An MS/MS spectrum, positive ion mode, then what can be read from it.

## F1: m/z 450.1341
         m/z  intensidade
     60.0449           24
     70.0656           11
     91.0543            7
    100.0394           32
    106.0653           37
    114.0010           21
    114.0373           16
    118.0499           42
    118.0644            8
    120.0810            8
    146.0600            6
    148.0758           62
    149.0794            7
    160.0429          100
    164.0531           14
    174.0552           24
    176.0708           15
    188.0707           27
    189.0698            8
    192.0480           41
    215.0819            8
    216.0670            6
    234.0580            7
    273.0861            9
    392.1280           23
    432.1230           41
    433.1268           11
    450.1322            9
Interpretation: C20H24N3O7S+; most likely C20H23N3O7S as [M+H]+. No structure assigned. Likely class: Peptidomimetics. Estimated probability 0.98. Elutes at 2.2 min.
Assigned peaks: 60.0449 C2H6NO+; 70.0656 C4H8N+; 91.0543 C7H7+; 100.0394 C4H6NO2+; 106.0653 C7H8N+; 114.0010 C4H4NOS+; 114.0373 C5H8NS+; 118.0499 C4H8NO3+; 118.0644 C8H8N+; 120.0810 C8H10N+; 146.0600 C9H8NO+; 148.0758 C9H10NO+; 160.0429 C6H10NO2S+; 164.0531 C9H10NS+; 174.0552 C10H8NO2+; 176.0708 C10H10NO2+; 188.0707 C11H10NO2+; 192.0480 C10H10NOS+; 215.0819 C12H11N2O2+; 234.0580 C12H12NO2S+; 273.0861 C14H13N2O4+; 392.1280 C18H22N3O5S+ loss of C2H2O2; 432.1230 C20H22N3O6S+ loss of H2O; 450.1322 precursor

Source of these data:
Organism or sample type: Homo sapiens
Instrument: Q Exactive
This injection: material: feces; extract: ethanol-water (9:1); time: day 7; method: C18 reverse phase, positive ESI, Q Exactive
